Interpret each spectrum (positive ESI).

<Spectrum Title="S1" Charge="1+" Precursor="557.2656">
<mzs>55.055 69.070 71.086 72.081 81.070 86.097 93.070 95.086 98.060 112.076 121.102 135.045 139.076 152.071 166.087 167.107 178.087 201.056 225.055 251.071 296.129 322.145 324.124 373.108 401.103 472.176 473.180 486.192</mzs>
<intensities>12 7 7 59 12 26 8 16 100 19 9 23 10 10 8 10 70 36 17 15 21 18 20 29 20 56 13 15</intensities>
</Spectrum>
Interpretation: Ion C33H37N2O6+, likely [M+H]+ of C33H36N2O6; structure open. (p = 0.98).
Peaks:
486.192 C29H28NO6+ loss of C4H9N
472.176 C28H26NO6+ loss of C5H11N
401.103 C24H17O6+ loss of C9H20N2
373.108 C23H17O5+ loss of C10H20N2O
324.124 C19H18NO4+
322.145 C20H20NO3+
296.129 C18H18NO3+
251.071 C16H11O3+
225.055 C14H9O3+
201.056 C12H9O3+
178.087 C10H12NO2+
167.107 C10H15O2+
166.087 C9H12NO2+
152.071 C8H10NO2+
139.076 C8H11O2+
135.045 C8H7O2+
121.102 C9H13+
112.076 C6H10NO+
98.060 C5H8NO+
95.086 C7H11+
93.070 C7H9+
86.097 C5H12N+
81.070 C6H9+
72.081 C4H10N+
71.086 C5H11+
69.070 C5H9+
55.055 C4H7+

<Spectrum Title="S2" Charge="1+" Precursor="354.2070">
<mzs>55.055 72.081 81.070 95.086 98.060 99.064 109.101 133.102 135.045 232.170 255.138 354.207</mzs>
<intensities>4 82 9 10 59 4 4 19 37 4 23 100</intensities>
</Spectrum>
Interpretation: The ion is C22H28NO3+. Class: Benzodioxoles. (p = 0.99).
Peaks:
354.207 C22H28NO3+ precursor
255.138 C17H19O2+ loss of C5H9NO
232.170 C15H22NO+ loss of C7H6O2
135.045 C8H7O2+
133.102 C10H13+
109.101 C8H13+
98.060 C5H8NO+
95.086 C7H11+
81.070 C6H9+
72.081 C4H10N+
55.055 C4H7+

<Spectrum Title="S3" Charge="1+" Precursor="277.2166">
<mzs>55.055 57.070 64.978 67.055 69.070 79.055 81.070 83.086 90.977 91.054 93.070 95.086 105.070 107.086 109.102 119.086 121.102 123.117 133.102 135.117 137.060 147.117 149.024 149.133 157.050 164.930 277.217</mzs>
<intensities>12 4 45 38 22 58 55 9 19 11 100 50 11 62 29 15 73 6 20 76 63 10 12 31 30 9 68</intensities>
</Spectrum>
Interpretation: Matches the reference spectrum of FA 18:3;O: C18H30O3, ion [M+H-H2O]+.
Peaks:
277.217 C18H29O2+ precursor
149.133 C11H17+ loss of C7H12O2
147.117 C11H15+ loss of C7H14O2
137.060 C8H9O2+ loss of C10H20
135.117 C10H15+ loss of C8H14O2
133.102 C10H13+ loss of C8H16O2
123.117 C9H15+ loss of C9H14O2
121.102 C9H13+ loss of C9H16O2
119.086 C9H11+ loss of C9H18O2
109.102 C8H13+ loss of C10H16O2
107.086 C8H11+ loss of C10H18O2
105.070 C8H9+ loss of C10H20O2
95.086 C7H11+ loss of C11H18O2
93.070 C7H9+ loss of C11H20O2
91.054 C7H7+ loss of C11H22O2
83.086 C6H11+ loss of C12H18O2
81.070 C6H9+ loss of C12H20O2
79.055 C6H7+ loss of C12H22O2
69.070 C5H9+
67.055 C5H7+
57.070 C4H9+
55.055 C4H7+

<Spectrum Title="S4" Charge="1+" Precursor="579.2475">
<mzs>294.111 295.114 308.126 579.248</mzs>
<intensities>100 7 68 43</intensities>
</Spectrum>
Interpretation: Ion C33H36N2NaO6+, likely [M+Na]+ of C33H36N2O6; structure open. This ion alone may not settle the call. (p = 0.91).
Peaks:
579.248 C33H36N2NaO6+ precursor
308.126 C17H19NNaO3+
294.111 C16H17NNaO3+

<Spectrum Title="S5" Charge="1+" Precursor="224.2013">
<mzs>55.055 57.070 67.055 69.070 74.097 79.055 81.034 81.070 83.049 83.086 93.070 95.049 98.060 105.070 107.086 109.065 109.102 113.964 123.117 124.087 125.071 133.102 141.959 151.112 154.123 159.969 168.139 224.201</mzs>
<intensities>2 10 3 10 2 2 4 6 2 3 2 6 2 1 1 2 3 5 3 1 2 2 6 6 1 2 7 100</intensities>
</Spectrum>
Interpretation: Tentative: Pellitorine (C14H25NO, [M+H]+), N(CC(C)C)C(=O)C=CC=CCCCCC, or a close isomer. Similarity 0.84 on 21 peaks.
Peaks:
224.201 C14H26NO+ precursor
168.139 C10H18NO+ loss of C4H8
154.123 C9H16NO+ loss of C5H10
151.112 C10H15O+ loss of C4H11N
123.117 C9H15+ loss of C5H11NO
109.102 C8H13+ loss of C6H13NO
109.065 C7H9O+ loss of C7H17N
98.060 C5H8NO+ loss of C9H18
95.049 C6H7O+ loss of C8H19N
93.070 C7H9+ loss of C7H17NO
83.086 C6H11+ loss of C8H15NO
83.049 C5H7O+ loss of C9H19N
81.070 C6H9+ loss of C8H17NO
81.034 C5H5O+ loss of C9H21N
79.055 C6H7+ loss of C8H19NO
74.097 C4H12N+ loss of C10H14O
69.070 C5H9+ loss of C9H17NO
67.055 C5H7+ loss of C9H19NO
57.070 C4H9+ loss of C10H17NO
55.055 C4H7+ loss of C10H19NO

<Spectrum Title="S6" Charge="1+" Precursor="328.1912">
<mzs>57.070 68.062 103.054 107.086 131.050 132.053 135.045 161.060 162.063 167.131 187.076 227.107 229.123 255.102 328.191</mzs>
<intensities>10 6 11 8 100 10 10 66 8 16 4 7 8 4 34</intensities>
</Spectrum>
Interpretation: The ion is C20H26NO3+. (p = 1.00).
Peaks:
328.191 C20H26NO3+ precursor
255.102 C16H15O3+ loss of C4H11N
229.123 C15H17O2+ loss of C5H9NO
227.107 C15H15O2+ loss of C5H11NO
187.076 C12H11O2+ loss of C8H15NO
161.060 C10H9O2+ loss of C10H17NO
135.045 C8H7O2+ loss of C12H19NO
131.050 C9H7O+ loss of C11H19NO2
107.086 C8H11+
103.054 C8H7+
57.070 C4H9+

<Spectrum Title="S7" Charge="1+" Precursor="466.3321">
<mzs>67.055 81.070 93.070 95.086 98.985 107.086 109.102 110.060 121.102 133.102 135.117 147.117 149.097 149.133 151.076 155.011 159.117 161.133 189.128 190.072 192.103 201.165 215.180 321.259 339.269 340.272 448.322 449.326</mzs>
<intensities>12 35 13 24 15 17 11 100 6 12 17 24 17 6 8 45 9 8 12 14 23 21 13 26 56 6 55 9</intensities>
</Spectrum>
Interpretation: The ion is C30H44NO3+. (p = 0.98).
Peaks:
448.322 C30H42NO2+ loss of H2O
339.269 C24H35O+ loss of C6H9NO2
321.259 C24H33+ loss of C6H11NO3
215.180 C16H23+
201.165 C15H21+
192.103 C11H14NO2+
189.128 C13H17O+
161.133 C12H17+
159.117 C12H15+
151.076 C9H11O2+
149.133 C11H17+
149.097 C10H13O+
147.117 C11H15+
135.117 C10H15+
133.102 C10H13+
121.102 C9H13+
110.060 C6H8NO+
109.102 C8H13+
107.086 C8H11+
95.086 C7H11+
93.070 C7H9+
81.070 C6H9+
67.055 C5H7+

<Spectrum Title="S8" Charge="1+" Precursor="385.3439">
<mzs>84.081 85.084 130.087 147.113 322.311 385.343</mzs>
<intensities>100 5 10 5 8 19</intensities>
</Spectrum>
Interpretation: Ion C22H45N2O3+, likely [M+H]+ of C22H44N2O3; structure open. (p = 0.99).
Peaks:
385.343 C22H45N2O3+ precursor
322.311 C21H40NO+ loss of CH5NO2
147.113 C6H15N2O2+
130.087 C6H12NO2+
84.081 C5H10N+
Chance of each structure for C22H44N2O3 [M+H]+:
18% 2-amino-6-(hexadecanoylamino)hexanoic acid, CCCCCCCCCCCCCCCC(=O)NCCCCC(N)C(=O)O
12% Lys-C16:0, CCCCCCCCCCCCCCCC(=O)NC(CCCCN)C(=O)O
70% other

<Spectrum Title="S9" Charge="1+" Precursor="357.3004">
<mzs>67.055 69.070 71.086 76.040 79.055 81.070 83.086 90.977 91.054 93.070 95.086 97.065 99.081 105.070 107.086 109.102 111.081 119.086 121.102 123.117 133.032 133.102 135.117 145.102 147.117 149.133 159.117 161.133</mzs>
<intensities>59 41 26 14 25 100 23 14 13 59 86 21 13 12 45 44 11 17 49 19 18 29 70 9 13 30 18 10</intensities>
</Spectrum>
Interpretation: Lipid MG 18:1 (C21H40O4, [M+H]+); chains and positions are not fixed. (p = 0.93).
Peaks:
161.133 C12H17+ loss of C9H24O4
159.117 C12H15+ loss of C9H26O4
149.133 C11H17+
147.117 C11H15+
145.102 C11H13+
135.117 C10H15+
133.102 C10H13+
123.117 C9H15+
121.102 C9H13+
119.086 C9H11+
111.081 C7H11O+
109.102 C8H13+
107.086 C8H11+
105.070 C8H9+
99.081 C6H11O+
97.065 C6H9O+
95.086 C7H11+
93.070 C7H9+
91.054 C7H7+
83.086 C6H11+
81.070 C6H9+
79.055 C6H7+
71.086 C5H11+
69.070 C5H9+
67.055 C5H7+

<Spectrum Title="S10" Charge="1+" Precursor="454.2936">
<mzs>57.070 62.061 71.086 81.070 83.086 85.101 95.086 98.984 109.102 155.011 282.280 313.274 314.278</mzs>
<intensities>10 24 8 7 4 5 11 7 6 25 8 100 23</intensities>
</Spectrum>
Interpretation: LPE 16:0, C21H44NO7P, [M+H]+; lysophosphatidylethanolamine by its class-specific fragments.
Peaks:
313.274 C19H37O3+ loss of C2H8NO4P
282.280 C18H36NO+ loss of C3H9O6P
155.011 C3H8O5P+
109.102 C8H13+
98.984 H4O4P+
95.086 C7H11+
85.101 C6H13+
83.086 C6H11+
81.070 C6H9+
71.086 C5H11+
62.061 C2H8NO+
57.070 C4H9+

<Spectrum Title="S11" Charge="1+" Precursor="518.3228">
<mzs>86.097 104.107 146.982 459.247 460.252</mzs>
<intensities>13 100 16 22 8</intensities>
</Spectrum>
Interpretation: LPC 16:0, C24H50NO7P, [M+Na]+ (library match). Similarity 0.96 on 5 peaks.
Peaks:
146.982 C2H5NaO4P+
104.107 C5H14NO+
86.097 C5H12N+

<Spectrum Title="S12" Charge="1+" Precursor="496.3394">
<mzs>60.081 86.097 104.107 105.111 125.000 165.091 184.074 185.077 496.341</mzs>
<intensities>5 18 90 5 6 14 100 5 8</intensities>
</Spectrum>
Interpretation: Lipid: LPC 16:0 (C24H50NO7P, [M+H]+).
Peaks:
496.341 C24H51NO7P+ precursor
184.074 C5H15NO4P+
165.091 C10H13O2+
125.000 C2H6O4P+
104.107 C5H14NO+
86.097 C5H12N+
60.081 C3H10N+

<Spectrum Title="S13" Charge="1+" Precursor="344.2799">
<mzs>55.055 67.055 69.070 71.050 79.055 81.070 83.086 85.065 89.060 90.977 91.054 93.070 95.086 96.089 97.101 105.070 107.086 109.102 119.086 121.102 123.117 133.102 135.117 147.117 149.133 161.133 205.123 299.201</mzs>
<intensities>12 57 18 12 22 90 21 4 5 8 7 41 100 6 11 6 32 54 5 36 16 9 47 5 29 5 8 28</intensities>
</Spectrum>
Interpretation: Ion C19H38NO4+, likely [M+NH4]+ of C19H34O4; structure open. (p = 0.98).
Peaks:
161.133 C12H17+ loss of C7H21NO4
149.133 C11H17+ loss of C8H21NO4
147.117 C11H15+ loss of C8H23NO4
135.117 C10H15+
133.102 C10H13+
123.117 C9H15+
121.102 C9H13+
119.086 C9H11+
109.102 C8H13+
107.086 C8H11+
105.070 C8H9+
97.101 C7H13+
95.086 C7H11+
93.070 C7H9+
91.054 C7H7+
85.065 C5H9O+
83.086 C6H11+
81.070 C6H9+
79.055 C6H7+
71.050 C4H7O+
69.070 C5H9+
67.055 C5H7+
55.055 C4H7+

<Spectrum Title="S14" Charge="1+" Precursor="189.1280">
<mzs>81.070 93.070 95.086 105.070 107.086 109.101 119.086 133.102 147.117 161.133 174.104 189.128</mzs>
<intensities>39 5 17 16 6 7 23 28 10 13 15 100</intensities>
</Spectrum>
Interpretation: The ion is C13H17O+. (p = 0.99).
Peaks:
189.128 C13H17O+ precursor
174.104 C12H14O+•
161.133 C12H17+ loss of CO
147.117 C11H15+ loss of C2H2O
133.102 C10H13+ loss of C3H4O
119.086 C9H11+ loss of C4H6O
109.101 C8H13+ loss of C5H4O
107.086 C8H11+ loss of C5H6O
105.070 C8H9+ loss of C5H8O
95.086 C7H11+ loss of C6H6O
93.070 C7H9+ loss of C6H8O
81.070 C6H9+ loss of C7H8O

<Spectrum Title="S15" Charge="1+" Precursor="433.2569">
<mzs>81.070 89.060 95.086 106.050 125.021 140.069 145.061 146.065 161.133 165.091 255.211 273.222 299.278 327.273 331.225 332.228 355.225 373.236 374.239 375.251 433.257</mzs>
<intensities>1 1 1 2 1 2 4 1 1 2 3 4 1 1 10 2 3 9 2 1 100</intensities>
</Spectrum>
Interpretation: Ion C23H38NaO6+, likely [M+Na]+ of C23H38O6; structure open. (p = 0.97).
Peaks:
433.257 C23H38NaO6+ precursor
375.251 C21H36NaO4+ loss of C2H2O2
373.236 C21H34NaO4+ loss of C2H4O2
355.225 C21H32NaO3+ loss of C2H6O3
331.225 C19H32NaO3+ loss of C4H6O3
273.222 C19H29O+ loss of C4H9NaO5
255.211 C19H27+ loss of C4H11NaO6
165.091 C10H13O2+
161.133 C12H17+
125.021 C4H6NaO3+
95.086 C7H11+
81.070 C6H9+

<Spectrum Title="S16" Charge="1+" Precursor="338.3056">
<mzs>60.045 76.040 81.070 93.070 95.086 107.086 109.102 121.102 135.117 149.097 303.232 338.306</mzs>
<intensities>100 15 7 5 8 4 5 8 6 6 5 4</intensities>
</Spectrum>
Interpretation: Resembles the [M+H]+ spectrum of FA 19:1 amide of serine (m/z 384.3108); the precursor differs by -CH2O2. Likely C21H39NO2, observed as [M+H]+. The link is tentative.
Peaks:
338.306 C21H40NO2+ precursor
135.117 C10H15+
121.102 C9H13+
109.102 C8H13+
107.086 C8H11+
95.086 C7H11+
93.070 C7H9+
81.070 C6H9+
60.045 C2H6NO+

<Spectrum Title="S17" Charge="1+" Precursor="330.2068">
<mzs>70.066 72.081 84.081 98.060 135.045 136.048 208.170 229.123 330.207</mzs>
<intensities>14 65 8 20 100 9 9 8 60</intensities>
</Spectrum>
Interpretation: The ion is C20H28NO3+. (p = 1.00).
Peaks:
330.207 C20H28NO3+ precursor
229.123 C15H17O2+ loss of C5H11NO
208.170 C13H22NO+ loss of C7H6O2
135.045 C8H7O2+ loss of C12H21NO
98.060 C5H8NO+
84.081 C5H10N+
72.081 C4H10N+
70.066 C4H8N+

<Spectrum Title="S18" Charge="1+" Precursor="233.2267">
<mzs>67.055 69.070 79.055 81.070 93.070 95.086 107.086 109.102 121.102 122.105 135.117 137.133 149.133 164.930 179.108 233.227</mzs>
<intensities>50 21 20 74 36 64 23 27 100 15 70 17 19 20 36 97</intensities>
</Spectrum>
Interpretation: The ion is C17H29+. (p = 1.00).
Peaks:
233.227 C17H29+ precursor
149.133 C11H17+ loss of C6H12
137.133 C10H17+ loss of C7H12
135.117 C10H15+ loss of C7H14
121.102 C9H13+ loss of C8H16
109.102 C8H13+ loss of C9H16
107.086 C8H11+ loss of C9H18
95.086 C7H11+ loss of C10H18
93.070 C7H9+ loss of C10H20
81.070 C6H9+ loss of C11H20
79.055 C6H7+ loss of C11H22
69.070 C5H9+ loss of C12H20
67.055 C5H7+ loss of C12H22

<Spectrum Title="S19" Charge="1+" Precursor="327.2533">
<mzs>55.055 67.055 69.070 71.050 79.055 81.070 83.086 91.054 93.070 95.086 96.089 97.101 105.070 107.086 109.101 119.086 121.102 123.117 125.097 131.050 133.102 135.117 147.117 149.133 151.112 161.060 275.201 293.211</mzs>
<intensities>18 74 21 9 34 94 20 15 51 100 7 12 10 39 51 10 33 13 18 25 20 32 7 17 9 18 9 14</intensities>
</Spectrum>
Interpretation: Ion C19H35O4+, likely [M+H]+ of C19H34O4; structure open. (p = 0.81).
Peaks:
293.211 C18H29O3+ loss of CH6O
275.201 C18H27O2+ loss of CH8O2
151.112 C10H15O+ loss of C9H20O3
149.133 C11H17+ loss of C8H18O4
147.117 C11H15+ loss of C8H20O4
135.117 C10H15+ loss of C9H20O4
133.102 C10H13+ loss of C9H22O4
131.050 C9H7O+ loss of C10H28O3
125.097 C8H13O+
123.117 C9H15+
121.102 C9H13+
119.086 C9H11+
109.101 C8H13+
107.086 C8H11+
105.070 C8H9+
97.101 C7H13+
95.086 C7H11+
93.070 C7H9+
91.054 C7H7+
83.086 C6H11+
81.070 C6H9+
79.055 C6H7+
71.050 C4H7O+
69.070 C5H9+
67.055 C5H7+
55.055 C4H7+

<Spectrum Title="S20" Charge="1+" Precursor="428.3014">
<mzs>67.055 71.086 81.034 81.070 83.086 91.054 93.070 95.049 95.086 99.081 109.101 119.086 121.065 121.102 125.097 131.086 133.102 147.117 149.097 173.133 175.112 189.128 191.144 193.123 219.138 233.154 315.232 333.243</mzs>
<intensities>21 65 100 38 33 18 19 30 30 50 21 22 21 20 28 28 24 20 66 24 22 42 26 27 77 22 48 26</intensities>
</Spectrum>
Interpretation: The ion is C23H42NO6+. (p = 0.99).
Peaks:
333.243 C21H33O3+ loss of C2H9NO3
315.232 C21H31O2+ loss of C2H11NO4
233.154 C15H21O2+ loss of C8H21NO4
219.138 C14H19O2+
193.123 C12H17O2+
191.144 C13H19O+
189.128 C13H17O+
175.112 C12H15O+
173.133 C13H17+
149.097 C10H13O+
147.117 C11H15+
133.102 C10H13+
131.086 C10H11+
125.097 C8H13O+
121.102 C9H13+
121.065 C8H9O+
119.086 C9H11+
109.101 C8H13+
99.081 C6H11O+
95.086 C7H11+
95.049 C6H7O+
93.070 C7H9+
91.054 C7H7+
83.086 C6H11+
81.070 C6H9+
81.034 C5H5O+
71.086 C5H11+
67.055 C5H7+

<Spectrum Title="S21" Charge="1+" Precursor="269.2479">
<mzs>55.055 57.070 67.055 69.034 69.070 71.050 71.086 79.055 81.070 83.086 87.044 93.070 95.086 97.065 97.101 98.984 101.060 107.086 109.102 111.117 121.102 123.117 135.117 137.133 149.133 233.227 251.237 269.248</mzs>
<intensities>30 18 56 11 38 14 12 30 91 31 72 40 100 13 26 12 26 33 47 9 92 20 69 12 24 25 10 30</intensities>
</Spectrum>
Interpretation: The ion is C17H33O2+. (p = 1.00).
Peaks:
269.248 C17H33O2+ precursor
251.237 C17H31O+ loss of H2O
233.227 C17H29+ loss of 2 H2O
137.133 C10H17+ loss of C7H16O2
135.117 C10H15+ loss of C7H18O2
123.117 C9H15+ loss of C8H18O2
121.102 C9H13+ loss of C8H20O2
111.117 C8H15+ loss of C9H18O2
109.102 C8H13+ loss of C9H20O2
107.086 C8H11+ loss of C9H22O2
101.060 C5H9O2+ loss of C12H24
97.101 C7H13+ loss of C10H20O2
97.065 C6H9O+ loss of C11H24O
95.086 C7H11+ loss of C10H22O2
93.070 C7H9+ loss of C10H24O2
87.044 C4H7O2+ loss of C13H26
83.086 C6H11+ loss of C11H22O2
81.070 C6H9+ loss of C11H24O2
79.055 C6H7+ loss of C11H26O2
71.086 C5H11+ loss of C12H22O2
71.050 C4H7O+ loss of C13H26O
69.070 C5H9+
69.034 C4H5O+
67.055 C5H7+
57.070 C4H9+
55.055 C4H7+

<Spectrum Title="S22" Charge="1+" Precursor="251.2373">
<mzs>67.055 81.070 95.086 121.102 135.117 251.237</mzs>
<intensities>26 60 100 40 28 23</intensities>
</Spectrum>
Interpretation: The ion is C17H31O+. (p = 0.99).
Peaks:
251.237 C17H31O+ precursor
135.117 C10H15+ loss of C7H16O
121.102 C9H13+ loss of C8H18O
95.086 C7H11+ loss of C10H20O
81.070 C6H9+ loss of C11H22O
67.055 C5H7+ loss of C12H24O
